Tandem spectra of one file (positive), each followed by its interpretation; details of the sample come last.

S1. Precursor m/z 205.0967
#1 55.0539/64
#2 56.9644/209
#3 67.0540/66
#4 79.0537/103
#5 81.0695/54
#6 84.9591/304
#7 91.0538/92 C7H7+
#8 93.0692/129
#9 98.9748/153
#10 107.0487/58
#11 107.0852/62
#12 116.9854/98
#13 117.0692/118 C9H9+ (loss of C2H4N2O2)
#14 118.0645/518 C8H8N+ (loss of C3H5NO2)
#15 121.1004/58
#16 131.0850/64
#17 132.0801/163 C9H10N+ (loss of C2H3NO2)
#18 135.1165/60
#19 142.0641/55 C10H8N+ (loss of CH5NO2)
#20 143.0722/82
#21 144.0799/255 C10H10N+ (loss of CH3NO2)
#22 146.0593/999 C9H8NO+ (loss of C2H5NO)
#23 158.9957/126
#24 159.0910/122 C10H11N2+ (loss of CH2O2)
#25 170.0593/96 C11H8NO+ (loss of H2O + NH3)
#26 177.0061/71
#27 188.0699/389 C11H10NO2+ (loss of NH3)
#28 205.0996/58
Which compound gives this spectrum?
[M+H]+ of C11H12N2O2. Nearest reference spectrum Tryptophan, NC(Cc1c[nH]c2ccccc12)C(=O)O; the fit is partial, so an isomer is as likely. (Organoheterocyclic compounds / Indoles and derivatives). Elutes at 420 s.

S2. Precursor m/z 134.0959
#1 55.9341/24
#2 69.9825/46
#3 77.0381/53 C6H5+ (loss of C3H7N)
#4 79.0537/542 C6H7+ (loss of C3H5N)
#5 80.0490/54 C5H6N+ (loss of C4H6)
#6 87.9930/81
#7 88.0210/26
#8 88.0751/45
#9 89.0380/26
#10 91.0536/27
#11 95.0485/100
#12 105.0329/431
#13 105.0522/54
#14 105.0692/27
#15 106.0036/100
#16 106.0645/999 C7H8N+ (loss of C2H4)
#17 107.0485/47
#18 116.0488/53
#19 118.0645/24
#20 119.0723/44
#21 124.0140/23
#22 134.0958/188 C9H12N+ (precursor)
Best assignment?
Ion formula C9H12N+; adduct and structure open. Elutes at 387 s.

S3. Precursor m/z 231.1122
#1 56.9645/67
#2 67.0540/30
#3 69.0696/42 C5H9+
#4 72.0805/31
#5 81.0693/27
#6 83.0851/33
#7 84.9591/108
#8 91.0537/39
#9 93.0695/38
#10 95.0851/29
#11 105.0692/24
#12 113.0592/120 C6H9O2+
#13 118.0644/28
#14 119.0846/25
#15 129.0691/29
#16 130.0652/41 C9H8N+
#17 140.9122/23
#18 143.0550/27
#19 145.0701/39
#20 147.0136/30
#21 157.0756/43 C10H9N2+ (loss of C3H6O2)
#22 163.0805/45
#23 171.0497/37
#24 185.1069/999 C12H13N2+ (loss of CH2O2)
#25 189.0604/137
#26 199.0446/66
#27 217.0556/77
#28 231.1124/613 C13H15N2O2+ (precursor)
What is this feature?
Ion C13H15N2O2+, likely [M+H]+ of C13H14N2O2; structure open. Elutes at 391 s.
Possible structures for C13H14N2O2 [M+H]+ (probability): O=C(O)C1CCCN1c1c[nH]c2ccccc12 (in silico) (0.06); 2-(4-phenylpyrazol-1-yl)butanoic acid, CCC(C(=O)O)n1cc(-c2ccccc2)cn1 (0.04); 1-(1H-indol-2-yl)pyrrolidine-2-carboxylic acid, O=C(O)C1CCCN1c1cc2ccccc2[nH]1 (0.03); something else (0.87)

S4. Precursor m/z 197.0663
#1 56.9644/23
#2 69.0442/105 C3H5N2+
#3 70.0646/36
#4 71.0235/41 C2H3N2O+
#5 112.0500/51 C4H6N3O+ (loss of C3H3NO2)
#6 140.0448/999 C5H6N3O2+ (loss of C2H3NO)
#7 158.0553/92 C5H8N3O3+ (loss of C2HN)
#8 182.0429/61
#9 197.0664/688 C7H9N4O3+ (precursor)
Identity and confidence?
Ion C7H9N4O3+, likely [M+H]+ of C7H8N4O3; structure open. Likely class: Imidazopyrimidines. Elutes at 412 s.
Possible structures for C7H8N4O3 [M+H]+ (probability): 1,7-dimethyluric acid, Cn1c(=O)[nH]c2[nH]c(=O)n(C)c2c1=O (0.19); something else (0.81)

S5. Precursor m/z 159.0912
#1 91.0536/50 C7H7+ (loss of C3H4N2)
#2 104.0488/22
#3 105.0692/79 C8H9+ (loss of C2H2N2)
#4 115.0536/643 C9H7+ (loss of CH4N2)
#5 116.0487/67 C8H6N+ (loss of C2H5N)
#6 116.0570/163
#7 117.0566/460 C8H7N+•
#8 118.0640/464 C8H8N+ (loss of C2H3N)
#9 128.0488/20
#10 130.0644/208 C9H8N+ (loss of CH3N)
#11 131.0683/253
#12 132.0437/129
#13 132.0801/999 C9H10N+ (loss of HCN)
#14 133.0834/664
#15 140.0488/78
#16 142.0644/501 C10H8N+ (loss of NH3)
#17 143.0682/170
#18 145.0513/45
What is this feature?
Ion formula C10H11N2+; adduct and structure open. Likely class: Indoles and derivatives. Elutes at 398 s.

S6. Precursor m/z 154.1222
#1 55.0175/292 C3H3O+ (loss of C6H13N)
#2 55.0539/36 C4H7+ (loss of C5H9NO)
#3 60.0440/29 C2H6NO+ (loss of C7H10)
#4 67.0538/192 C5H7+ (loss of C4H9NO)
#5 69.0694/38 C5H9+ (loss of C4H7NO)
#6 70.0647/13 C4H8N+ (loss of C5H8O)
#7 72.0440/27 C3H6NO+ (loss of C6H10)
#8 79.0539/12
#9 80.0490/33 C5H6N+ (loss of C4H10O)
#10 81.0695/28 C6H9+ (loss of C3H7NO)
#11 91.0537/102 C7H7+ (loss of C2H9NO)
#12 93.0694/83 C7H9+ (loss of C2H7NO)
#13 94.0647/14 C6H8N+ (loss of C3H8O)
#14 95.0486/16 C6H7O+ (loss of C3H9N)
#15 95.0850/307 C7H11+ (loss of C2H5NO)
#16 108.0803/30 C7H10N+ (loss of C2H6O)
#17 109.1007/79 C8H13+ (loss of CH3NO)
#18 110.0959/34 C7H12N+ (loss of C2H4O)
#19 112.0753/14 C6H10NO+ (loss of C3H6)
#20 112.1116/16 C7H14N+ (loss of C2H2O)
#21 119.0850/80 C9H11+ (loss of H2O + NH3)
#22 126.0544/11
#23 126.0910/18 C7H12NO+ (loss of C2H4)
#24 126.1272/17 C8H16N+ (loss of CO)
#25 136.0753/15
#26 136.1117/72 C9H14N+ (loss of H2O)
#27 137.0956/148 C9H13O+ (loss of NH3)
#28 154.1222/999 C9H16NO+ (precursor)
Annotation?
Ion formula C9H16NO+; adduct and structure open. Likely class: Carboxylic acids and derivatives. Elutes at 421 s.

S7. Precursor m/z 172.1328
#1 55.0175/551 C3H3O+
#2 67.0538/212 C5H7+
#3 81.0694/31 C6H9+ (loss of C3H9NO2)
#4 91.0536/162 C7H7+ (loss of C2H11NO2)
#5 93.0692/140 C7H9+ (loss of C2H9NO2)
#6 95.0849/409 C7H11+ (loss of C2H7NO2)
#7 109.1005/163 C8H13+ (loss of CH5NO2)
#8 110.0958/35 C7H12N+ (loss of C2H6O2)
#9 119.0849/259 C9H11+ (loss of 2 H2O + NH3)
#10 126.1270/25 C8H16N+ (loss of CH2O2)
#11 136.1114/63 C9H14N+ (loss of 2 H2O)
#12 137.0954/717 C9H13O+ (loss of H2O + NH3)
#13 154.1219/999 C9H16NO+ (loss of H2O)
#14 155.1059/40 C9H15O2+ (loss of NH3)
#15 172.1324/227 C9H18NO2+ (precursor)
Which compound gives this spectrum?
C9H17NO2, seen as [M+H]+. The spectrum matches gabapentin, C1CCC(CN)(CC(=O)O)CC1 (MSI level 2). Class: Organic acids and derivatives / Carboxylic acids and derivatives. Elutes at 420 s.

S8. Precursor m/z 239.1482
#1 57.0694/121 C4H9+
#2 67.0536/56 C5H7+
#3 69.0692/36
#4 71.0849/59 C5H11+
#5 73.0464/53
#6 81.0692/75 C6H9+
#7 84.9595/43
#8 85.1005/27
#9 87.0438/30
#10 89.0590/999 C4H9O2+
#11 91.0567/45
#12 95.0850/75 C7H11+
#13 109.1000/20
#14 133.0849/137 C6H13O3+
#15 136.9714/22
#16 199.8097/20
#17 211.0266/23
#18 225.0417/178
#19 225.0608/35
#20 227.0212/79
What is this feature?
Ion C10H23O6+, likely [M+H]+ of C10H22O6; structure open. Elutes at 418 s.
Possible structures for C10H22O6 [M+H]+ (probability): pentaethylene glycol, OCCOCCOCCOCCOCCO (0.44); something else (0.56)

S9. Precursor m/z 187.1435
#1 55.0539/94 C4H7+
#2 56.9644/199
#3 57.0331/75 C3H5O+
#4 67.0537/110 C5H7+
#5 68.9816/205
#6 69.0694/107 C5H9+
#7 72.0439/157 C3H6NO+
#8 81.0694/103 C6H9+
#9 84.9591/118
#10 85.0644/56 C5H9O+
#11 86.0958/999 C5H12N+
#12 86.9921/343
#13 88.0209/84
#14 91.0535/73 C7H7+ (loss of C2H12N2O2)
#15 95.0849/72 C7H11+ (loss of C2H8N2O2)
#16 105.0026/464
#17 117.0692/77
#18 123.0134/95
#19 123.0802/58 C8H11O+ (loss of CH8N2O)
#20 128.1062/525 C7H14NO+ (loss of C2H5NO)
#21 130.9808/70
#22 131.0852/90
#23 144.9966/116
#24 145.1002/90
#25 145.1328/518 C7H17N2O+ (loss of C2H2O)
#26 159.0491/64
#27 169.0163/45
#28 187.1474/103
Identity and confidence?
Ion C9H19N2O2+, likely [M+H]+ of C9H18N2O2; structure open. Likely class: Carboxylic acids and derivatives. Elutes at 387 s.
Possible structures for C9H18N2O2 [M+H]+ (probability): N-(5-acetamidopentyl)acetamide, CC(=O)NCCCCCNC(C)=O (0.30); something else (0.70)

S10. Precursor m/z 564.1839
#1 148.0501/116 C7H6N3O+
#2 148.0865/25
#3 176.0814/779 C9H10N3O+
#4 388.1526/999
#5 564.1839/233 C25H31ClN5O8+ (precursor)
Identity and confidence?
Ion C25H31ClN5O8+, likely [M+H]+ of C25H30ClN5O8; structure open. Likely class: Diazinanes. Elutes at 410 s.
Possible structures for C25H30ClN5O8 [M+H]+ (probability): O=C(O)C1OC(Oc2ccc(N3CCN(CCCn4nc5ccccn5c4=O)CC3)cc2Cl)C(O)C(O)C1O (in silico) (0.21); something else (0.79)

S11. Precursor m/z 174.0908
#1 55.0540/43 C4H7+
#2 56.9644/629
#3 86.0958/44
#4 91.0536/52 C7H7+ (loss of C4H5NO)
#5 114.0551/37
#6 115.0535/615 C9H7+ (loss of C2H5NO)
#7 116.0490/74 C8H6N+ (loss of C3H6O)
#8 117.0573/39
#9 117.0688/41 C9H9+ (loss of C2H3NO)
#10 118.0644/134 C8H8N+ (loss of C3H4O)
#11 128.0495/59 C9H6N+ (loss of C2H6O)
#12 128.0703/45
#13 128.1062/40
#14 130.0644/637 C9H8N+ (loss of C2H4O)
#15 131.0722/38
#16 132.0798/61 C9H10N+ (loss of C2H2O)
#17 140.0488/70 C10H6N+ (loss of CH6O)
#18 142.0644/999 C10H8N+ (loss of CH4O)
#19 143.0722/183 C10H9N+•
#20 144.0434/87 C9H6NO+ (loss of C2H6)
#21 144.0800/244 C10H10N+ (loss of CH2O)
#22 145.0755/67
#23 146.0593/395 C9H8NO+ (loss of C2H4)
#24 157.0480/52
#25 158.0596/63 C10H8NO+ (loss of CH4)
#26 159.0672/628 C10H9NO+•
#27 160.0749/858 C10H10NO+ (loss of CH2)
#28 174.0907/999 C11H12NO+ (precursor)
Annotation?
Ion formula C11H12NO+; adduct and structure open. Elutes at 398 s.

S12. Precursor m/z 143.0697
#1 51.0226/45 C4H3+ (loss of C3H8O3)
#2 53.0382/69 C4H5+ (loss of C3H6O3)
#3 55.0175/306 C3H3O+ (loss of C4H8O2)
#4 55.0539/216 C4H7+ (loss of C3H4O3)
#5 56.9644/146
#6 57.0334/48 C3H5O+ (loss of C4H6O2)
#7 59.0487/53 C3H7O+ (loss of C4H4O2)
#8 67.0540/40 C5H7+ (loss of C2H4O3)
#9 68.9966/72 C3HO2+ (loss of C4H10O)
#10 69.0330/882 C4H5O+ (loss of C3H6O2)
#11 69.0694/32
#12 71.0125/55 C3H3O2+ (loss of C4H8O)
#13 79.0540/47 C6H7+ (loss of CH2O2 + H2O)
#14 82.0408/37
#15 83.0485/137 C5H7O+ (loss of C2H4O2)
#16 90.0460/53
#17 97.0278/193 C5H5O2+ (loss of C2H6O)
#18 97.0646/33
#19 98.0599/34
#20 111.0434/112 C6H7O2+ (loss of CH4O)
#21 115.0536/241
#22 116.0611/115
#23 117.0567/102
#24 125.0226/229
#25 125.0593/44 C7H9O2+ (loss of H2O)
#26 128.0614/304
#27 128.9850/35
#28 143.0715/999
Best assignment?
Ion C7H11O3+, likely [M+H]+ of C7H10O3; structure open. Elutes at 408 s.
Possible structures for C7H10O3 [M+H]+ (probability): 2-ethyl-3-methoxy-2H-furan-5-one, CCC1OC(=O)C=C1OC (0.11); 2,3-dimethoxycyclopent-2-en-1-one, COC1=C(OC)C(=O)CC1 (0.09); mesifurane, COC1=C(C)OC(C)C1=O (0.04); something else (0.76)

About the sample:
Sample origin: Homo sapiens
Instrument: Orbitrap Fusion Lumos
Preparation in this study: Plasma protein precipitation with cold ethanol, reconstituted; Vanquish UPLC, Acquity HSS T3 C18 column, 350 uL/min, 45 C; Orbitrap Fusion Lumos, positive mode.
Run details: material: plasma (NIST SRM 1950); method: C18 HSS T3, positive mode; extract: cold ethanol protein precipitation
Project: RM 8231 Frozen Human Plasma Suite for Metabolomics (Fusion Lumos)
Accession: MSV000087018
